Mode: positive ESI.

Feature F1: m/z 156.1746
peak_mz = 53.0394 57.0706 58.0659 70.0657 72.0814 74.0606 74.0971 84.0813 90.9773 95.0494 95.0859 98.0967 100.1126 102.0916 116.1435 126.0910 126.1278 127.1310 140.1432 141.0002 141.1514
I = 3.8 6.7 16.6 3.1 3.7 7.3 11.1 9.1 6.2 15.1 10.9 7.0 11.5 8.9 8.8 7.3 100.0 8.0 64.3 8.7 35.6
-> The ion is C10H22N+. Retention 1658 s.
Assigned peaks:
140.1432 C9H18N+
126.1278 C8H16N+
116.1435 C7H18N+
100.1126 C6H14N+
98.0967 C6H12N+
84.0813 C5H10N+
74.0971 C4H12N+
58.0659 C3H8N+
57.0706 C4H9+

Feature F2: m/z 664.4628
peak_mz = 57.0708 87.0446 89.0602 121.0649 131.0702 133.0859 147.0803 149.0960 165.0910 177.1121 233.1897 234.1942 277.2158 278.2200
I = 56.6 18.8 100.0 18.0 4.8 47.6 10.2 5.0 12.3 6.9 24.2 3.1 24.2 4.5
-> C34H66NO11+; most likely C34H62O11 as [M+NH4]+. No structure assigned. Retention 1658 s.
Assigned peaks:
277.2158 C18H29O2+
233.1897 C16H25O+
177.1121 C8H17O4+
165.0910 C10H13O2+
149.0960 C10H13O+
147.0803 C10H11O+
133.0859 C6H13O3+
131.0702 C6H11O3+
121.0649 C8H9O+
89.0602 C4H9O2+
87.0446 C4H7O2+
57.0708 C4H9+
Candidates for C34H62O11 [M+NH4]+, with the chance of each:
Oxtoxynol-10, CC(C)(C)CC(C)(C)c1ccc(OCCOCCOCCOCCOCCOCCOCCOCCOCCOCCO)cc1 (48%)
CCCCCCCCc1ccc(OCCOCCOCCOCCOCCOCCOCCOCCOCCOCCO)cc1 (10%)
not listed (42%)

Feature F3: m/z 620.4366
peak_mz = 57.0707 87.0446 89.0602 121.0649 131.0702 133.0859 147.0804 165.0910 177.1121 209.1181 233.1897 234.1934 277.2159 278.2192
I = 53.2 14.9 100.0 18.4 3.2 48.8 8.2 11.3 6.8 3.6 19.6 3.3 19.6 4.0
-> C32H62NO10+; most likely C32H58O10 as [M+NH4]+. No structure assigned. Retention 1660 s.
Assigned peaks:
277.2159 C18H29O2+
233.1897 C16H25O+
177.1121 C8H17O4+
165.0910 C10H13O2+
147.0804 C10H11O+
133.0859 C6H13O3+
121.0649 C8H9O+
89.0602 C4H9O2+
87.0446 C4H7O2+
57.0707 C4H9+
Candidates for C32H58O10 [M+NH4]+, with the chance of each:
Igepal CA, CC(C)(C)CC(C)(C)c1ccc(OCCOCCOCCOCCOCCOCCOCCOCCOCCO)cc1 (48%)
CCCCCCCCc1ccc(OCCOCCOCCOCCOCCOCCOCCOCCOCCO)cc1 (10%)
not listed (42%)

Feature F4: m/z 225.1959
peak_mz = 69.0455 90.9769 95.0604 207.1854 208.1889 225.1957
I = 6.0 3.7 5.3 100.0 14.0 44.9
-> C13H25N2O+; most likely C13H24N2O as [M+H]+. No structure assigned. Retention 1660 s.
Assigned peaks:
225.1957 precursor
207.1854 C13H23N2+
95.0604 C5H7N2+
69.0455 C3H5N2+
Candidates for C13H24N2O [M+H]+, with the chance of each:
1-(1H-imidazol-2-yl)decan-1-ol, CCCCCCCCCC(O)c1ncc[nH]1 (36%)
1-(1H-imidazol-2-yl)decan-2-ol, CCCCCCCCC(O)Cc1ncc[nH]1 (12%)
CCCCCCCCCC(O)c1cnc[nH]1 (in silico) (4%)
not listed (48%)

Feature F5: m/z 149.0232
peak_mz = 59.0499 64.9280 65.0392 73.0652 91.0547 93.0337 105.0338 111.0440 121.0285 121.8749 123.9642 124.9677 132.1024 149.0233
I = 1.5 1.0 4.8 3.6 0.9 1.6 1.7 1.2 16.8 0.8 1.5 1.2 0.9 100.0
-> The ion is C8H5O3+. Possibly formed in the source. Retention 1660 s.
Assigned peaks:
149.0233 precursor
121.0285 C7H5O2+
105.0338 C7H5O+
93.0337 C6H5O+
65.0392 C5H5+

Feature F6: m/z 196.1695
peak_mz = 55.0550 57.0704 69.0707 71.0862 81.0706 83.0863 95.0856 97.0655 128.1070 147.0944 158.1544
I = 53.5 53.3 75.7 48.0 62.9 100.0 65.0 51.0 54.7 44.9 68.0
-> The ion is C12H22NO+. Retention 1662 s.
Assigned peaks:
158.1544 C9H20NO+
128.1070 C7H14NO+
97.0655 C6H9O+
95.0856 C7H11+
83.0863 C6H11+
81.0706 C6H9+
71.0862 C5H11+
69.0707 C5H9+
57.0704 C4H9+
55.0550 C4H7+
Candidates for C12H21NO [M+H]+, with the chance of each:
N-ethenylidenedecanamide, C=C=NC(=O)CCCCCCCCC (12%)
not listed (88%)

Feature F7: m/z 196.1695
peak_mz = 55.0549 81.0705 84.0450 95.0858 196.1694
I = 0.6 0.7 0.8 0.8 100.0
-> The ion is C12H22NO+. Retention 1663 s.
Assigned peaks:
196.1694 precursor
95.0858 C7H11+
84.0450 C4H6NO+
81.0705 C6H9+
55.0549 C4H7+

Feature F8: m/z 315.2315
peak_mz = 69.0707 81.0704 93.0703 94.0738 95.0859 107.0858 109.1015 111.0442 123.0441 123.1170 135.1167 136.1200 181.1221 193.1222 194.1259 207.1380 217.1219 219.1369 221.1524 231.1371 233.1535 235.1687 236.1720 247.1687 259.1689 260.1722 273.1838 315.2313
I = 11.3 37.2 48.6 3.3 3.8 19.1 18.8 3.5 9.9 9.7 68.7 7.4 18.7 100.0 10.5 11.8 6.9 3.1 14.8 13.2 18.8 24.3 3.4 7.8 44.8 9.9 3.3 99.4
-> C21H31O2+; most likely C21H30O2 as [M+H]+. No structure assigned. Retention 1664 s.
Assigned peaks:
315.2313 precursor
259.1689 C17H23O2+
247.1687 C16H23O2+
235.1687 C15H23O2+
233.1535 C15H21O2+
231.1371 C15H19O2+
217.1219 C14H17O2+
207.1380 C13H19O2+
193.1222 C12H17O2+
181.1221 C11H17O2+
135.1167 C10H15+
123.1170 C9H15+
123.0441 C7H7O2+
109.1015 C8H13+
107.0858 C8H11+
93.0703 C7H9+
81.0704 C6H9+
69.0707 C5H9+
Candidates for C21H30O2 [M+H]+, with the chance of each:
delta9-Tetrahydrocannabinol, CCCCCc1cc(O)c2c(c1)OC(C)(C)C1CCC(C)=CC21 (21%)
Cannabidiol, C=C(C)C1CCC(C)=CC1c1c(O)cc(CCCCC)cc1O (19%)
Isotetrahydrocannabinol, C=C(C)C1CCC2(C)CC1c1c(O)cc(CCCCC)cc1O2 (4%)
C=C(C)C1CCC=C(C)C1c1c(O)cc(CCCCC)cc1O (4%)
CC=CC1CCC(C)=CC1c1c(O)cc(CCCCC)cc1O (4%)
not listed (48%)

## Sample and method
Study organism: Water
Run details: method: in-house method, reversed-phase LC-HRMS; material: river water passive sampler extract
Tags: Network
Repository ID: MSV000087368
